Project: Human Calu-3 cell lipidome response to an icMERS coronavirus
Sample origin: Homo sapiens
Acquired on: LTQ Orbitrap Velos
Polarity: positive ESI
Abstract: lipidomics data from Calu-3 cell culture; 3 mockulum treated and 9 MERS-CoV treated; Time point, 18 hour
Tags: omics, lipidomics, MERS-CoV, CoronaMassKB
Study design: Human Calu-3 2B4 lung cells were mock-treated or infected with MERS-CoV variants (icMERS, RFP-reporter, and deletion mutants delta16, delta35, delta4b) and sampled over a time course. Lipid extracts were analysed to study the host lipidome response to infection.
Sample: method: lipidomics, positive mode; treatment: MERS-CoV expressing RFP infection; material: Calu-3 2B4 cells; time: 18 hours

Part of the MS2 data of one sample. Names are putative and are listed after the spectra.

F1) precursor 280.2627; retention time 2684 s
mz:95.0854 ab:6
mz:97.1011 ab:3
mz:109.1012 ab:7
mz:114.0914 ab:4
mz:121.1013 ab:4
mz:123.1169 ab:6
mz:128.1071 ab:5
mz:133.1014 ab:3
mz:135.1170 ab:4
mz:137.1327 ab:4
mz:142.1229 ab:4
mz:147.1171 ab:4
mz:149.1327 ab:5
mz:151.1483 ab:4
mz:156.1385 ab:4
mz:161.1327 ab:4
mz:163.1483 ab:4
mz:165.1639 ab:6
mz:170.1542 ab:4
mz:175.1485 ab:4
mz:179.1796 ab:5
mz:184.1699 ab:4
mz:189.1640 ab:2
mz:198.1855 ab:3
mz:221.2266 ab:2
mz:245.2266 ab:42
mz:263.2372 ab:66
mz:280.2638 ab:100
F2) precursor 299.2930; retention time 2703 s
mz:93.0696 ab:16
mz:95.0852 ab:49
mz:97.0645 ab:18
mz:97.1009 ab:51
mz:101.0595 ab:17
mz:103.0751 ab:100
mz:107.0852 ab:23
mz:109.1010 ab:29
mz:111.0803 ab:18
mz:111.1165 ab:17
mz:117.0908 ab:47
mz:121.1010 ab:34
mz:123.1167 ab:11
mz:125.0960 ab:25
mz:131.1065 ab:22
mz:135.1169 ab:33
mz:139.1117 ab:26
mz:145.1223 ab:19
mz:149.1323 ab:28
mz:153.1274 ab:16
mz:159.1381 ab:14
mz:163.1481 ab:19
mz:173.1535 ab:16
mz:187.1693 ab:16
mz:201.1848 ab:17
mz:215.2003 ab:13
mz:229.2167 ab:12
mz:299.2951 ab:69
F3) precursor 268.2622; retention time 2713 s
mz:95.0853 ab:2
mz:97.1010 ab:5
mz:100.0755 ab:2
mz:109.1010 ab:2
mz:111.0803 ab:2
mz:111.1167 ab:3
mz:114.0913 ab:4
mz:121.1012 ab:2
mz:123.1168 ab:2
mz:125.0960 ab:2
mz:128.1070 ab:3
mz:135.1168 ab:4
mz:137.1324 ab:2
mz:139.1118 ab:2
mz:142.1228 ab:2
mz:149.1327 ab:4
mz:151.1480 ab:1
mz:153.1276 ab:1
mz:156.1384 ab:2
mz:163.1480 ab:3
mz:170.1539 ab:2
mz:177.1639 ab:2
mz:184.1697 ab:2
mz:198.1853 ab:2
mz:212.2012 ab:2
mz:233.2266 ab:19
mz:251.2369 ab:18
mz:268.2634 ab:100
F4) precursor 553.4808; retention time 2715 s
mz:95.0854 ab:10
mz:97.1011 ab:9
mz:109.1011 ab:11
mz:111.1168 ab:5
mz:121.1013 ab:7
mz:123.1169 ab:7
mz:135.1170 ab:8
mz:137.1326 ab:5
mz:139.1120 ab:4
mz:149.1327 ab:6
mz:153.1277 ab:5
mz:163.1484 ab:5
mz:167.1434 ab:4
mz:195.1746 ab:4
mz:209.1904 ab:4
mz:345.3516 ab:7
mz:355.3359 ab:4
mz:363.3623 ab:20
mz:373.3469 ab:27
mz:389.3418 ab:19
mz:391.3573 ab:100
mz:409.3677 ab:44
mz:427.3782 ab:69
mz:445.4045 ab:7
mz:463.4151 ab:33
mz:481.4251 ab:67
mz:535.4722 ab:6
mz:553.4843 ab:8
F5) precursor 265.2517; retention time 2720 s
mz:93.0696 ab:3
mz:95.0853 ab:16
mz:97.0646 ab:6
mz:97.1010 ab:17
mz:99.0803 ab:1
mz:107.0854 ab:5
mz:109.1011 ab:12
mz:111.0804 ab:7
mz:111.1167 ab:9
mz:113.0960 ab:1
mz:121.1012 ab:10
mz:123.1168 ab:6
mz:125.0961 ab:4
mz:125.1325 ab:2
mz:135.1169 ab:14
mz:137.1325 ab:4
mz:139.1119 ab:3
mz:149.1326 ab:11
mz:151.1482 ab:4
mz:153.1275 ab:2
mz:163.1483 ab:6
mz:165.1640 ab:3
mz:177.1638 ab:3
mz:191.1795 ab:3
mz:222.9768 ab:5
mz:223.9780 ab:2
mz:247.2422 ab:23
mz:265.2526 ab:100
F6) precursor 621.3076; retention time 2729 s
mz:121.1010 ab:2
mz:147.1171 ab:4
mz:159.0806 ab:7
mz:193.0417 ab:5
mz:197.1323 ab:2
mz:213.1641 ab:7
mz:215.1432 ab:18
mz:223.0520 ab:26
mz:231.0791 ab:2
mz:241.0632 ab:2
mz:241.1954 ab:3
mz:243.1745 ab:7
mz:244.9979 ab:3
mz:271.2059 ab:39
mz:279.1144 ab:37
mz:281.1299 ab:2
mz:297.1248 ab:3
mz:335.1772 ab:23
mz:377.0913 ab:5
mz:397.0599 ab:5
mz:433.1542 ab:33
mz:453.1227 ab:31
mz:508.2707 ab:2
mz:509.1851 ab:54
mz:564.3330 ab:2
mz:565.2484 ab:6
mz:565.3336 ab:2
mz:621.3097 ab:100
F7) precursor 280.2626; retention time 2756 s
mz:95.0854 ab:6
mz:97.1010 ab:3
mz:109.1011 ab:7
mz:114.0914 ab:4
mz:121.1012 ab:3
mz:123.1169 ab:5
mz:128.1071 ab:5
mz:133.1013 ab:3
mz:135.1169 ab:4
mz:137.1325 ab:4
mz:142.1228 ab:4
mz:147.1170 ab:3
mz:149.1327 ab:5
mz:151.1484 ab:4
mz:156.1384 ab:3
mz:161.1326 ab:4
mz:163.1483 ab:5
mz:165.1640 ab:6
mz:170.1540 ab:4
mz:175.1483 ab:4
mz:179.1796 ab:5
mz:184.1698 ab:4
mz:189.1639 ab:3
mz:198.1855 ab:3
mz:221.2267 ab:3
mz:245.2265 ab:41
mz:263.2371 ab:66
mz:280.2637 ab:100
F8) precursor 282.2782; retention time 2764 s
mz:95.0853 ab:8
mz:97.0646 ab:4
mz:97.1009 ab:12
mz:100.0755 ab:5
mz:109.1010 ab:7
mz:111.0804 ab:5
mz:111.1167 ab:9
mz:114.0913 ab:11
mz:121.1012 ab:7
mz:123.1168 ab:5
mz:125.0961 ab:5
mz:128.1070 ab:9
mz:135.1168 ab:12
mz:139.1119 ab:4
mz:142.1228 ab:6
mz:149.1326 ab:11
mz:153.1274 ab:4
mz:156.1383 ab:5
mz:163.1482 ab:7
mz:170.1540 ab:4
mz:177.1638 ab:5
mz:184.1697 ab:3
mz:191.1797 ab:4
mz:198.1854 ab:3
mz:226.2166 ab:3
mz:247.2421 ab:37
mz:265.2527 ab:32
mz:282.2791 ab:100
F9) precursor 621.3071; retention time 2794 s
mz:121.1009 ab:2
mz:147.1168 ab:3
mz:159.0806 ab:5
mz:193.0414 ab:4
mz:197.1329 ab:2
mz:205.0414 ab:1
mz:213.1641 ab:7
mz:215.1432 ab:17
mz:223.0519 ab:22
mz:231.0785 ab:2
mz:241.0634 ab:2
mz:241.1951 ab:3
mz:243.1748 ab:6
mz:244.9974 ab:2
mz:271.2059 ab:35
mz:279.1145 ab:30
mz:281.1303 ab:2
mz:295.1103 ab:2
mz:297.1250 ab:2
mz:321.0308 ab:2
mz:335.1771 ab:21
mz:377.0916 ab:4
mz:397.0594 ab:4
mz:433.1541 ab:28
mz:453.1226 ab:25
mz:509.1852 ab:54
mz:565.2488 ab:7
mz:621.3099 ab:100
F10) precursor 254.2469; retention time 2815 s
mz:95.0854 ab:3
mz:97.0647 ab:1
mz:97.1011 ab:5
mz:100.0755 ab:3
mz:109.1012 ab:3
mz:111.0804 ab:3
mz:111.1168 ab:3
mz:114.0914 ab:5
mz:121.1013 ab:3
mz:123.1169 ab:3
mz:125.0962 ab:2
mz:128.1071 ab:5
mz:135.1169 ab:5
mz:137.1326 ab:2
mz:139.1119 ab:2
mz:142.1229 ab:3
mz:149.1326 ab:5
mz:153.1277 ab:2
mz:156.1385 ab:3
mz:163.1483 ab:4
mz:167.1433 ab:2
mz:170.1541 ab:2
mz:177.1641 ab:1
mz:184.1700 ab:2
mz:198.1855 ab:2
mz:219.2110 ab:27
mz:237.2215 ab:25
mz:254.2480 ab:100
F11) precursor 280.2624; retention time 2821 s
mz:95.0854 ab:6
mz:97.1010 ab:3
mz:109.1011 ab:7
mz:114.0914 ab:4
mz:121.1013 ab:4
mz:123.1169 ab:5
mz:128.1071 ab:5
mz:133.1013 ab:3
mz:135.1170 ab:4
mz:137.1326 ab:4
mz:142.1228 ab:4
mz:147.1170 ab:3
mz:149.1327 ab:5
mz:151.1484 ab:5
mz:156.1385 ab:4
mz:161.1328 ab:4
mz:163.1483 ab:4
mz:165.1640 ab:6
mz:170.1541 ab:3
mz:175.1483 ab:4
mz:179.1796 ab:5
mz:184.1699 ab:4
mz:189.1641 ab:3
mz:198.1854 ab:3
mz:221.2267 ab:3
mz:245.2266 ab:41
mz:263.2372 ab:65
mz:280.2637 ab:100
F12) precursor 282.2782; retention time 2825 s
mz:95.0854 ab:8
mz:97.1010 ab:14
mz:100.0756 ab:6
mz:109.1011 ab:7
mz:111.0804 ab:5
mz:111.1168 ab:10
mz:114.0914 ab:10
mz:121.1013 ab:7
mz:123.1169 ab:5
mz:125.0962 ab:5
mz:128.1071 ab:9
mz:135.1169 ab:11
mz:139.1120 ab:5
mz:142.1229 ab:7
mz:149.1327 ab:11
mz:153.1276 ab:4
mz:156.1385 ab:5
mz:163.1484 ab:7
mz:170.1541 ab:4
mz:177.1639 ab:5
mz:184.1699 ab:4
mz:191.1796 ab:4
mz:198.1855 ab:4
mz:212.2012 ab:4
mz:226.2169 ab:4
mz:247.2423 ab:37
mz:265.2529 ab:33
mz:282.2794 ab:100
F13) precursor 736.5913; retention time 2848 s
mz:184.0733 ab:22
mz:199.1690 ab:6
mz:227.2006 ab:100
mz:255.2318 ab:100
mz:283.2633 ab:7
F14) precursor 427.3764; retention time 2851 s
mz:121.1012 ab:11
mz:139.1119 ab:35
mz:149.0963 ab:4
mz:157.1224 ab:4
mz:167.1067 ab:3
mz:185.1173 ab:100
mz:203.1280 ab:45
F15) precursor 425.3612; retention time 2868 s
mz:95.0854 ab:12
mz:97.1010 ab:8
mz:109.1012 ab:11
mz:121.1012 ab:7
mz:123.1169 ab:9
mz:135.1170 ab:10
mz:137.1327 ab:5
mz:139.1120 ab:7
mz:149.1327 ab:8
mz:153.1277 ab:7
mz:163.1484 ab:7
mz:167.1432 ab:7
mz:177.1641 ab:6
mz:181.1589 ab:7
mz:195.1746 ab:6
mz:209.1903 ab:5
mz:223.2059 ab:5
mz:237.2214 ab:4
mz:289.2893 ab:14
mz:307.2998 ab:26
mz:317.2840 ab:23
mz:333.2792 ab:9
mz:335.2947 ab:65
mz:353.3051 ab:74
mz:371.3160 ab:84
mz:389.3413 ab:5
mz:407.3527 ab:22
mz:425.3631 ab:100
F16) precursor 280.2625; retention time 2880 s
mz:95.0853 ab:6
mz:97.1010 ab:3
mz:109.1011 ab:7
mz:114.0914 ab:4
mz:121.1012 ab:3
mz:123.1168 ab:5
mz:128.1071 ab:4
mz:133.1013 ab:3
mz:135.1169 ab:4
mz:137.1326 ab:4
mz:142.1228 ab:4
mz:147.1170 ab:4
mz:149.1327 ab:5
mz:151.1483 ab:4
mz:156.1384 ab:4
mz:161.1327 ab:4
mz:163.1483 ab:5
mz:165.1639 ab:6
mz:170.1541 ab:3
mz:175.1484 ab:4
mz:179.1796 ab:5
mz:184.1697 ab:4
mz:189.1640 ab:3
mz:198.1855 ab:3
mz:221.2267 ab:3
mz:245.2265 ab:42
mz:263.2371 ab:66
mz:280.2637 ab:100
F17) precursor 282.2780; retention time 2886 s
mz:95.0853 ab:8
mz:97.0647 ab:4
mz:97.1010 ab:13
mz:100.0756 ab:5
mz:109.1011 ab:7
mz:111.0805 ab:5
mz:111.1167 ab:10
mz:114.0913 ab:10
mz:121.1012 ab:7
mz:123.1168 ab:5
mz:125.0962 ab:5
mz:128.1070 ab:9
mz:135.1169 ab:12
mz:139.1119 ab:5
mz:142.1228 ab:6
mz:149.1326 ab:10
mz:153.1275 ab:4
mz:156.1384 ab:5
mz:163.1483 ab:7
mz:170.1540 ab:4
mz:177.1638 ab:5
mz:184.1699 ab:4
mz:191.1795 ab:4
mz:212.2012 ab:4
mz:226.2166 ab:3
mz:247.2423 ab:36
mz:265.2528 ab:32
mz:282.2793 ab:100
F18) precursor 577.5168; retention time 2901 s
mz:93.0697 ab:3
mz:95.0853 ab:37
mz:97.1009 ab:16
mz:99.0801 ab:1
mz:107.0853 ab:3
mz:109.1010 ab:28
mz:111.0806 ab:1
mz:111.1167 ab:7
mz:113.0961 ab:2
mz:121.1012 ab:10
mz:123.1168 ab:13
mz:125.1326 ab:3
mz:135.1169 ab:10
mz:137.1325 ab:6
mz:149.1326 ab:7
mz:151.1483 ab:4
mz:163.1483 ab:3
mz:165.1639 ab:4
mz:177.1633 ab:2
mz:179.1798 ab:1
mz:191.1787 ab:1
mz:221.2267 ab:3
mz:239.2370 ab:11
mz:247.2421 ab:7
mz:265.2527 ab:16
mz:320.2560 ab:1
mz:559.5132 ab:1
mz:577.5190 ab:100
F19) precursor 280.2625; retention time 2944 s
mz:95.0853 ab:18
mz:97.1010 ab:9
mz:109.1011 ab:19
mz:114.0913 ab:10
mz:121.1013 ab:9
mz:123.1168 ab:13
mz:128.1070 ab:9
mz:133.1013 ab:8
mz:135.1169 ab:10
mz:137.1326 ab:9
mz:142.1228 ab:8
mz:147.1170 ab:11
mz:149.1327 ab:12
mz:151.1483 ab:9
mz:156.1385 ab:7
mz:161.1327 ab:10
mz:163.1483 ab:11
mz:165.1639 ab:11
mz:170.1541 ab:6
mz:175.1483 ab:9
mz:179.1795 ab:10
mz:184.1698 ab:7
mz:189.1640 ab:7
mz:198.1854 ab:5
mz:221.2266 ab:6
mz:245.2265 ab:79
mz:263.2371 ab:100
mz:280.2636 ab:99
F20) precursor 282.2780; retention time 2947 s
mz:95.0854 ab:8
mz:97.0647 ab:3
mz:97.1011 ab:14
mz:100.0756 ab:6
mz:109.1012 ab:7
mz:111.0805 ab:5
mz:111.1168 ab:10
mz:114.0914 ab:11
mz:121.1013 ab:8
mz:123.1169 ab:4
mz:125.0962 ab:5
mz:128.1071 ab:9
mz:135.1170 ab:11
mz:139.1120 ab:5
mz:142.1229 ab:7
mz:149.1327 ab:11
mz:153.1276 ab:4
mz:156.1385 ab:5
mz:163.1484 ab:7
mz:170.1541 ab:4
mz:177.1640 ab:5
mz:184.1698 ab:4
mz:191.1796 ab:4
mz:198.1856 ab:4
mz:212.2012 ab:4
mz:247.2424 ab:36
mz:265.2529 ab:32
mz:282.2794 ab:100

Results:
F1 (280.2627): Ion formula C18H34NO+; adduct and structure open.
F2 (299.2930): Ion formula C19H39O2+; adduct and structure open.
F3 (268.2622): Ion formula C17H34NO+; adduct and structure open.
F4 (553.4808): Best ion formula, uncertain: C34H65O5+.
F5 (265.2517): Ion formula C18H33O+; adduct and structure open.
F6 (621.3076): Ion C33H51O7P2+, likely [M+H]+ of C33H50O7P2; structure open. Class: Benzene and substituted derivatives.
Possible structures for C33H50O7P2 [M+H]+ (probability): 0.30 CC(C)(C)c1ccc(OP2OCC3(CO2)COP(=O)(Oc2ccc(C(C)(C)C)cc2C(C)(C)C)OC3)c(C(C)(C)C)c1; 0.04 CC(C)(C)c1ccc(OP2(=O)OCC3(CO2)COP(=O)(c2ccc(C(C)(C)C)cc2C(C)(C)C)OC3)c(C(C)(C)C)c1 (in silico); 0.66 something else
F7 (280.2626): Ion formula C18H34NO+; adduct and structure open.
F8 (282.2782): [M+H]+ of FA 18:1 amide, C18H35NO; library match, given at the level the spectrum supports.
F9 (621.3071): Ion C33H51O7P2+, likely [M+H]+ of C33H50O7P2; structure open.
Possible structures for C33H50O7P2 [M+H]+ (probability): 0.30 CC(C)(C)c1ccc(OP2OCC3(CO2)COP(=O)(Oc2ccc(C(C)(C)C)cc2C(C)(C)C)OC3)c(C(C)(C)C)c1; 0.04 CC(C)(C)c1ccc(OP2(=O)OCC3(CO2)COP(=O)(c2ccc(C(C)(C)C)cc2C(C)(C)C)OC3)c(C(C)(C)C)c1 (in silico); 0.66 something else
F10 (254.2469): Ion C16H32NO+, likely [M+H]+ of C16H31NO; structure open.
F11 (280.2624): Ion formula C18H34NO+; adduct and structure open.
F12 (282.2782): C18H35NO, seen as [M+H]+: FA 18:1 amide.
F13 (736.5913): Ion C40H82NO10+, likely [M+NH4]+ of C40H78O10; structure open. Class: Glycerolipids.
Possible structures for C40H78O10 [M+NH4]+ (probability): 0.19 CCCCCCCCCCCCCC(=O)OCCOCCOCCOCCOCCOCCOCCOC(=O)CCCCCCCCCCC (in silico); 0.81 something else
F14 (427.3764): Ion C26H51O4+, likely [M+H]+ of C26H50O4; structure open.
Possible structures for C26H50O4 [M+H]+ (probability): 0.22 bis (2ethylhexyl) sebacate, CCCCC(CC)COC(=O)CCCCCCCCC(=O)OCC(CC)CCCC; 0.09 Dioctyl sebacate, CCCCCCCCOC(=O)CCCCCCCCC(=O)OCCCCCCCC; 0.69 something else
F15 (425.3612): Ion formula C26H49O4+; adduct and structure open.
F16 (280.2625): Ion formula C18H34NO+; adduct and structure open.
F17 (282.2780): [M+H]+ of FA 18:1 amide, C18H35NO; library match, given at the level the spectrum supports.
F18 (577.5168): Ion formula C37H69O4+; adduct and structure open.
F19 (280.2625): Ion formula C18H34NO+; adduct and structure open.
F20 (282.2780): Lipid FA 18:1 amide (C18H35NO, [M+H]+), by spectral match. Double-bond position and branching are not determined.
